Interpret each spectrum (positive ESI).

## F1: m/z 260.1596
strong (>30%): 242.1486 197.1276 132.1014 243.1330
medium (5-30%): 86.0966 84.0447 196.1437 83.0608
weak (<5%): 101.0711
Ion C11H22N3O4+, likely [M+H]+ of C11H21N3O4; structure open. Class: Carboxylic acids and derivatives. RT = 3.5 min.
Peaks: 83.0608 = C4H7N2+; 84.0447 = C4H6NO+; 86.0966 = C5H12N+; 101.0711 = C4H9N2O+; 132.1014 = C6H14NO2+; 196.1437 = C10H18N3O+; 197.1276 = C10H17N2O2+; 242.1486 = C11H20N3O3+; 243.1330 = C11H19N2O4+
Structure candidates for C11H21N3O4 [M+H]+, most likely first: Gln-Ile, CCC(C)C(NC(=O)C(N)CCC(N)=O)C(=O)O: 0.10; Gln-Leu, CC(C)CC(NC(=O)C(N)CCC(N)=O)C(=O)O: 0.06; not listed: 0.84

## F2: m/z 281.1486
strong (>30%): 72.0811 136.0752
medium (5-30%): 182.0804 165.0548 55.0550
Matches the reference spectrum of Val-Tyr. Formula C14H20N2O4, ion [M+H]+, structure CC(C)C(N)C(=O)NC(Cc1ccc(O)cc1)C(=O)O. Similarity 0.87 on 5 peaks. RT = 4.0 min.
Peaks: 55.0550 = C4H7+; 72.0811 = C4H10N+ valine immonium; 136.0752 = C8H10NO+ tyrosine immonium; 165.0548 = C9H9O3+ from *C(Cc1ccc(O)cc1)C(=O)O; 182.0804 = C9H12NO3+ from *NC(Cc1ccc(O)cc1)C(=O)O

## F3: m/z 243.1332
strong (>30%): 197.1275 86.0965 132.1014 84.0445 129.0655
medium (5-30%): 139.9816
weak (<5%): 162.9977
The ion is C11H19N2O4+. Class: Carboxylic acids and derivatives. RT = 3.3 min.
Peaks: 84.0445 = C4H6NO+; 86.0965 = C5H12N+; 129.0655 = C5H9N2O2+; 132.1014 = C6H14NO2+; 197.1275 = C10H17N2O2+

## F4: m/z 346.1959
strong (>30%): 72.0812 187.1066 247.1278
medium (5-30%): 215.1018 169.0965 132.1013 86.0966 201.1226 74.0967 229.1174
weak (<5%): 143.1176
Ion C15H28N3O6+, likely [M+H]+ of C15H27N3O6; structure open. Class: Polypeptides. RT = 9.4 min.
Peaks: 72.0812 = C4H10N+; 74.0967 = C4H12N+; 86.0966 = C5H12N+; 132.1013 = C6H14NO2+; 143.1176 = C7H15N2O+; 169.0965 = C8H13N2O2+; 187.1066 = C8H15N2O3+; 201.1226 = C9H17N2O3+; 215.1018 = C9H15N2O4+; 229.1174 = C10H17N2O4+; 247.1278 = C10H19N2O5+
Structure candidates for C15H27N3O6 [M+H]+, most likely first: Val-Asp-Ile, CCC(C)C(NC(=O)C(CC(=O)O)NC(=O)C(N)C(C)C)C(=O)O: 0.09; Val-Asp-Leu, CC(C)CC(NC(=O)C(CC(=O)O)NC(=O)C(N)C(C)C)C(=O)O: 0.07; not listed: 0.84

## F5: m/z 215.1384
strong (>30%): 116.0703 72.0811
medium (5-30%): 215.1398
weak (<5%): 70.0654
[M+H]+ of Valylproline (C10H18N2O3); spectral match. CC(C)C(N)C(=O)N1CCCC1C(=O)O. RT = 3.3 min.
Peaks: 70.0654 = C4H8N+ pyrrolinium (proline/pyrrolidine immonium); 72.0811 = C4H10N+ valine immonium; 116.0703 = C5H10NO2+ from *N1CCCC1C(=O)O; 215.1398 = C10H19N2O3+ precursor

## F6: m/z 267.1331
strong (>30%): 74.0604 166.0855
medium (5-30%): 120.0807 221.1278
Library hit: H-Thr-Phe-OH; C13H18N2O4; [M+H]+; CC(O)C(N)C(=O)NC(Cc1ccccc1)C(=O)O. Belongs to Organic acids and derivatives > Carboxylic acids and derivatives. RT = 7.0 min.
Peaks: 74.0604 = C3H8NO+; 120.0807 = C8H10N+ phenylalanine immonium; 166.0855 = C9H12NO2+ from *NC(Cc1ccccc1)C(=O)O; 221.1278 = C12H17N2O2+

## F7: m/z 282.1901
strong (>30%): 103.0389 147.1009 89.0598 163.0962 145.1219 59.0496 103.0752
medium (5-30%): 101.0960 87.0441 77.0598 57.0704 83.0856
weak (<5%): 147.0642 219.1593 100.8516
Ion C12H28NO6+, likely [M+NH4]+ of C12H24O6; structure open. RT = 12.4 min.
Peaks: 57.0704 = C4H9+; 59.0496 = C3H7O+; 77.0598 = C3H9O2+; 83.0856 = C6H11+; 87.0441 = C4H7O2+; 89.0598 = C4H9O2+; 101.0960 = C6H13O+; 103.0389 = C4H7O3+; 103.0752 = C5H11O2+; 145.1219 = C8H17O2+; 147.0642 = C6H11O4+; 147.1009 = C7H15O3+; 163.0962 = C7H15O4+; 219.1593 = C11H23O4+
Structure candidates for C12H24O6 [M+NH4]+, most likely first: 2-[2-[2-(2-butoxyethoxy)ethoxy]ethoxy]acetic acid, CCCCOCCOCCOCCOCC(=O)O: 0.51; not listed: 0.49

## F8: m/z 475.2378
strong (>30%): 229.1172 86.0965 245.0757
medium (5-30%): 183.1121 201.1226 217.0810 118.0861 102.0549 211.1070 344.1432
Ion C20H35N4O9+, likely [M+H]+ of C20H34N4O9; structure open. Class: Polypeptides. RT = 8.8 min.
Peaks: 86.0965 = C5H12N+; 102.0549 = C4H8NO2+; 118.0861 = C5H12NO2+; 183.1121 = C9H15N2O2+; 201.1226 = C9H17N2O3+; 211.1070 = C10H15N2O3+; 217.0810 = C8H13N2O5+; 229.1172 = C10H17N2O4+; 245.0757 = C9H13N2O6+; 344.1432 = C14H22N3O7+
Structure candidates for C20H34N4O9 [M+H]+, most likely first: CC(C)CC(N)C(=O)NC(CC(=O)O)C(=O)NC(CCC(=O)O)C(=O)NC(C(=O)O)C(C)C (in silico): 0.10; CCC(C)C(N)C(=O)NC(CC(=O)O)C(=O)NC(CCC(=O)O)C(=O)NC(C(=O)O)C(C)C (in silico): 0.07; not listed: 0.83

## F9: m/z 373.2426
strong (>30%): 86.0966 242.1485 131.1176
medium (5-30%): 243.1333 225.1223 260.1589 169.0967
Ion C17H33N4O5+, likely [M+H]+ of C17H32N4O5; structure open. RT = 10.2 min.
Peaks: 86.0966 = C5H12N+; 131.1176 = C6H15N2O+; 169.0967 = C8H13N2O2+; 225.1223 = C11H17N2O3+; 242.1485 = C11H20N3O3+; 243.1333 = C11H19N2O4+; 260.1589 = C11H22N3O4+

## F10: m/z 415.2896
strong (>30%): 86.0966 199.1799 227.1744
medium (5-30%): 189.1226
Ion C20H39N4O5+, likely [M+H]+ of C20H38N4O5; structure open. Class: Polypeptides. RT = 10.5 min.
Peaks: 86.0966 = C5H12N+; 189.1226 = C8H17N2O3+; 199.1799 = C11H23N2O+; 227.1744 = C12H23N2O2+

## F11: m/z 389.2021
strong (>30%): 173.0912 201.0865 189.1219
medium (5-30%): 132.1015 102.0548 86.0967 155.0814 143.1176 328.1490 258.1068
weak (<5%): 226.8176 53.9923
Ion C16H29N4O7+, likely [M+H]+ of C16H28N4O7; structure open. Class: Polypeptides. RT = 8.5 min.
Peaks: 86.0967 = C5H12N+; 102.0548 = C4H8NO2+; 132.1015 = C6H14NO2+; 143.1176 = C7H15N2O+; 155.0814 = C7H11N2O2+; 173.0912 = C7H13N2O3+; 189.1219 = C8H17N2O3+; 201.0865 = C8H13N2O4+; 258.1068 = C10H16N3O5+; 328.1490 = C14H22N3O6+

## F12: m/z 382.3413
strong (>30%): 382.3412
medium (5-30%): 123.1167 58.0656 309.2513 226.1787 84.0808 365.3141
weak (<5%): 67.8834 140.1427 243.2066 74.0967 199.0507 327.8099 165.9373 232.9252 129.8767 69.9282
Ion C22H44N3O2+, likely [M+H]+ of C22H43N3O2; structure open. RT = 12.2 min.
Peaks: 58.0656 = C3H8N+; 74.0967 = C4H12N+; 84.0808 = C5H10N+; 123.1167 = C9H15+; 140.1427 = C9H18N+; 226.1787 = C13H24NO2+; 243.2066 = C13H27N2O2+; 309.2513 = C18H33N2O2+; 365.3141 = C22H41N2O2+; 382.3412 = C22H44N3O2+ precursor

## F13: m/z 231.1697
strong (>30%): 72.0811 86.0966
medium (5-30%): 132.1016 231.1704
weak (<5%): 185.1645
[M+H]+, C11H22N2O3, C(N)(C(=O)NC(C(=O)O)C(C)CC)C(C)C, ValylIsoleucine [level 2] Isomers are not excluded. Belongs to Carboxylic acids and derivatives. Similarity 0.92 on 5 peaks. RT = 5.2 min.
Peaks: 72.0811 = C4H10N+; 86.0966 = C5H12N+; 132.1016 = C6H14NO2+; 185.1645 = C10H21N2O+; 231.1704 = C11H23N2O3+ precursor

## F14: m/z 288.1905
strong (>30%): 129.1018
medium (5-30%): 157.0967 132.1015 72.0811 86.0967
Ion C13H26N3O4+, likely [M+H]+ of C13H25N3O4; structure open. Class: Carboxylic acids and derivatives. RT = 9.3 min.
Peaks: 72.0811 = C4H10N+; 86.0967 = C5H12N+; 129.1018 = C6H13N2O+; 132.1015 = C6H14NO2+; 157.0967 = C7H13N2O2+
Structure candidates for C13H25N3O4 [M+H]+, most likely first: Gly-Val-Leu, CC(C)CC(NC(=O)C(NC(=O)CN)C(C)C)C(=O)O: 0.32; Gly-Val-Ile, CCC(C)C(NC(=O)C(NC(=O)CN)C(C)C)C(=O)O: 0.07; not listed: 0.61

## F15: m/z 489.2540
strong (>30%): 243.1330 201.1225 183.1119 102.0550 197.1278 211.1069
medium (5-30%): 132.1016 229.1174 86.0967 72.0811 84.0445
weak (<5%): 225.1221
The ion is C21H37N4O9+. RT = 10.0 min.
Peaks: 72.0811 = C4H10N+; 84.0445 = C4H6NO+; 86.0967 = C5H12N+; 102.0550 = C4H8NO2+; 132.1016 = C6H14NO2+; 183.1119 = C9H15N2O2+; 197.1278 = C10H17N2O2+; 201.1225 = C9H17N2O3+; 211.1069 = C10H15N2O3+; 225.1221 = C11H17N2O3+; 229.1174 = C10H17N2O4+; 243.1330 = C11H19N2O4+

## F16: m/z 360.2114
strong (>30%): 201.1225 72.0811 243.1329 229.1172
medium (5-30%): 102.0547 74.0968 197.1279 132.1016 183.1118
Ion C16H30N3O6+, likely [M+H]+ of C16H29N3O6; structure open. RT = 9.5 min.
Peaks: 72.0811 = C4H10N+; 74.0968 = C4H12N+; 102.0547 = C4H8NO2+; 132.1016 = C6H14NO2+; 183.1118 = C9H15N2O2+; 197.1279 = C10H17N2O2+; 201.1225 = C9H17N2O3+; 229.1172 = C10H17N2O4+; 243.1329 = C11H19N2O4+

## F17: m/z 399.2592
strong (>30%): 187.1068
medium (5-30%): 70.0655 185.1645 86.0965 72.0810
Ion C19H35N4O5+, likely [M+H]+ of C19H34N4O5; structure open. Class: Polypeptides. RT = 8.6 min.
Peaks: 70.0655 = C4H8N+; 72.0810 = C4H10N+; 86.0965 = C5H12N+; 185.1645 = C10H21N2O+; 187.1068 = C8H15N2O3+
Structure candidates for C19H34N4O5 [M+H]+, most likely first: CC(C)CC(N)C(=O)NC(C(=O)N1CCCC1C(=O)NC(C)C(=O)O)C(C)C (in silico): 0.06; CCC(C)C(N)C(=O)NC(C(=O)N1CCCC1C(=O)NC(C)C(=O)O)C(C)C (in silico): 0.04; CCC(C)C(NC(=O)C(N)C(C)C)C(=O)N1CCCC1C(=O)NC(C)C(=O)O (in silico): 0.04; not listed: 0.86

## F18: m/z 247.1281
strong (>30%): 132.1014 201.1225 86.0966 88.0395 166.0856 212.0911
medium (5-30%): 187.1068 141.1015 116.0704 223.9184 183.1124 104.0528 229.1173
Formula C10H18N2O5, ion [M+H]+. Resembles aspartylleucine (CC(C)CC(NC(=O)C(N)CC(=O)O)C(=O)O) but not peak for peak; possibly an isomer. RT = 3.8 min.
Peaks: 86.0966 = C5H12N+; 88.0395 = C3H6NO2+; 116.0704 = C5H10NO2+; 132.1014 = C6H14NO2+; 141.1015 = C7H13N2O+; 166.0856 = C9H12NO2+; 183.1124 = C9H15N2O2+; 187.1068 = C8H15N2O3+; 201.1225 = C9H17N2O3+; 212.0911 = C10H14NO4+; 229.1173 = C10H17N2O4+

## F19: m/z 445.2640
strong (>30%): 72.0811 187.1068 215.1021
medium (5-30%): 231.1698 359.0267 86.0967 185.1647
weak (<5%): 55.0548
Ion C20H37N4O7+, likely [M+H]+ of C20H36N4O7; structure open. RT = 10.4 min.
Peaks: 55.0548 = C4H7+; 72.0811 = C4H10N+; 86.0967 = C5H12N+; 185.1647 = C10H21N2O+; 187.1068 = C8H15N2O3+; 215.1021 = C9H15N2O4+; 231.1698 = C11H23N2O3+

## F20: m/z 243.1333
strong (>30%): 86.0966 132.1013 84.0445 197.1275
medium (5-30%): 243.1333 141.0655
The ion is C11H19N2O4+. Class: Carboxylic acids and derivatives. RT = 4.0 min.
Peaks: 84.0445 = C4H6NO+; 86.0966 = C5H12N+; 132.1013 = C6H14NO2+; 141.0655 = C6H9N2O2+; 197.1275 = C10H17N2O2+; 243.1333 = C11H19N2O4+ precursor

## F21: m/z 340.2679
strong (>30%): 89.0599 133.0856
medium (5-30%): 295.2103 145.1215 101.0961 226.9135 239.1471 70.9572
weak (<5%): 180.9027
Ion C16H38NO6+, likely [M+NH4]+ of C16H34O6; structure open. Class: Organooxygen compounds. RT = 12.3 min.
Peaks: 89.0599 = C4H9O2+; 101.0961 = C6H13O+; 133.0856 = C6H13O3+; 145.1215 = C8H17O2+; 239.1471 = C10H23O6+; 295.2103 = C14H31O6+
Structure candidates for C16H34O6 [M+NH4]+, most likely first: CCCCOCCOCCOCCOCCOCCOCC: 0.08; 2-[2-[2-[2-(2-hexoxyethoxy)ethoxy]ethoxy]ethoxy]ethanol, CCCCCCOCCOCCOCCOCCOCCO: 0.08; not listed: 0.84

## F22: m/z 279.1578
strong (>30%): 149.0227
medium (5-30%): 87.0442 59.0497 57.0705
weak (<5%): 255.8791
Ion C16H23O4+, likely [M+H]+ of C16H22O4; structure open. Class: Benzene and substituted derivatives. RT = 12.1 min.
Peaks: 57.0705 = C4H9+; 59.0497 = C3H7O+; 87.0442 = C4H7O2+; 149.0227 = C8H5O3+

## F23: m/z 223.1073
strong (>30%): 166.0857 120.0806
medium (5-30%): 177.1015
[M+H]+ of C11H14N2O3: Glycyl-phenylalanine, NCC(=O)NC(Cc1ccccc1)C(=O)O, or an isomer much like it. Class: Carboxylic acids and derivatives. RT = 6.2 min.
Peaks: 120.0806 = C8H10N+; 166.0857 = C9H12NO2+; 177.1015 = C10H13N2O+
Structure candidates for C11H14N2O3 [M+H]+, most likely first: Glycyl-phenylalanine, NCC(=O)NC(Cc1ccccc1)C(=O)O: 0.93; not listed: 0.07

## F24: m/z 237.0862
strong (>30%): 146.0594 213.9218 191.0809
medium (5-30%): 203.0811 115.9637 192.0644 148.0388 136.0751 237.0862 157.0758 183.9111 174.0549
Ion C11H13N2O4+, likely [M+H]+ of C11H12N2O4; structure open. RT = 7.2 min.
Peaks: 136.0751 = C8H10NO+; 146.0594 = C9H8NO+; 148.0388 = C8H6NO2+; 157.0758 = C10H9N2+; 174.0549 = C10H8NO2+; 191.0809 = C10H11N2O2+; 192.0644 = C10H10NO3+; 237.0862 = C11H13N2O4+ precursor
Structure candidates for C11H12N2O4 [M+H]+, most likely first: Formylkynurenine, NC(CC(=O)c1ccccc1NC=O)C(=O)O: 0.36; 3-(3-hydroxy-2-oxo-2,3-dihydro-1H-indol-3-yl)-alanine, NC(CC1(O)C(=O)Nc2ccccc21)C(=O)O: 0.11; O=C(O)C1CC2(O)c3ccccc3NC2(O)N1: 0.07; 4-(2-aminophenyl)-2-formamido-4-oxobutanoic acid, Nc1ccccc1C(=O)CC(NC=O)C(=O)O: 0.06; 2-amino-3-(3,4-dihydroxyindol-3-yl)propanoic acid, NC(CC1(O)C=Nc2cccc(O)c21)C(=O)O: 0.06; not listed: 0.34

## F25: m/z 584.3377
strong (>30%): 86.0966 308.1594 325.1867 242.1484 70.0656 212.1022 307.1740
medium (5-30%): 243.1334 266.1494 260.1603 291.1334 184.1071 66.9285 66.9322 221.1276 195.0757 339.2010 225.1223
Ion C26H46N7O8+, likely [M+H]+ of C26H45N7O8; structure open. Class: Polypeptides. RT = 10.6 min.
Peaks: 70.0656 = C4H8N+; 86.0966 = C5H12N+; 184.1071 = C8H14N3O2+; 195.0757 = C9H11N2O3+; 212.1022 = C9H14N3O3+; 221.1276 = C12H17N2O2+; 225.1223 = C11H17N2O3+; 242.1484 = C11H20N3O3+; 266.1494 = C13H20N3O3+; 307.1740 = C14H27O7+; 308.1594 = C15H22N3O4+

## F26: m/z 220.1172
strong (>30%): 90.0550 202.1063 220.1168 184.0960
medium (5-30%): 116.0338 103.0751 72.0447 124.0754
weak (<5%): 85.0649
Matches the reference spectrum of pantothenic acid. Formula C9H17NO5, ion [M+H]+, structure CC(C)(CO)C(O)C(=O)NCCC(=O)O. RT = 3.4 min.
Peaks: 72.0447 = C3H6NO+; 85.0649 = C5H9O+; 90.0550 = C3H8NO2+; 103.0751 = C5H11O2+ from *C(O)C(C)(C)CO; 116.0338 = C4H6NO3+ from *C(=O)NCCC(=O)O; 124.0754 = C7H10NO+; 184.0960 = C9H14NO3+; 202.1063 = C9H16NO4+; 220.1168 = C9H18NO5+ precursor

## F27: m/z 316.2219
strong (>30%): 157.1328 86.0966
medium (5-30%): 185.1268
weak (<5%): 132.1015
Ion C15H30N3O4+, likely [M+H]+ of C15H29N3O4; structure open. RT = 10.1 min.
Peaks: 86.0966 = C5H12N+; 132.1015 = C6H14NO2+; 157.1328 = C8H17N2O+
Structure candidates for C15H29N3O4 [M+H]+, most likely first: Ala-Ile-Ile, CCC(C)C(NC(=O)C(NC(=O)C(C)N)C(C)CC)C(=O)O: 0.08; Ala-Ile-Leu, CCC(C)C(NC(=O)C(C)N)C(=O)NC(CC(C)C)C(=O)O: 0.06; Ala-Leu-Ile, CCC(C)C(NC(=O)C(CC(C)C)NC(=O)C(C)N)C(=O)O: 0.05; Ala-Leu-Leu, CC(C)CC(NC(=O)C(CC(C)C)NC(=O)C(C)N)C(=O)O: 0.03; not listed: 0.78

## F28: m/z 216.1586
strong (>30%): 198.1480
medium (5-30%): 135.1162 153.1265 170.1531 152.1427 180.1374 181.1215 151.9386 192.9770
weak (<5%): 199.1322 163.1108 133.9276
Ion C11H22NO3+, likely [M+H]+ of C11H21NO3; structure open. RT = 12.3 min.
Peaks: 135.1162 = C10H15+; 152.1427 = C10H18N+; 153.1265 = C10H17O+; 163.1108 = C11H15O+; 170.1531 = C10H20NO+; 180.1374 = C11H18NO+; 181.1215 = C11H17O2+; 198.1480 = C11H20NO2+; 199.1322 = C11H19O3+
Structure candidates for C11H21NO3 [M+H]+, most likely first: 11-amino-11-oxoundecanoic acid, NC(=O)CCCCCCCCCC(=O)O (in silico): 0.19; 11-amino-2-oxoundecanoic acid, NCCCCCCCCCC(=O)C(=O)O: 0.03; not listed: 0.78

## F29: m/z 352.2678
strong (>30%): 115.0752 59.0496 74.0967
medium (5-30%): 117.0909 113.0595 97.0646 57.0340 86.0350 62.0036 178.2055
The ion is C17H38NO6+. RT = 11.8 min.
Peaks: 57.0340 = C3H5O+; 59.0496 = C3H7O+; 97.0646 = C6H9O+; 113.0595 = C6H9O2+; 115.0752 = C6H11O2+; 117.0909 = C6H13O2+

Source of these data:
Species: Olleya marilimosa
Acquired on: Q Exactive Plus
Preparation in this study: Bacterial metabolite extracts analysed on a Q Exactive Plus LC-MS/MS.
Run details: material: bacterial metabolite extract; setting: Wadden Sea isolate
Dataset: microbeMASST submission MPI Bremen
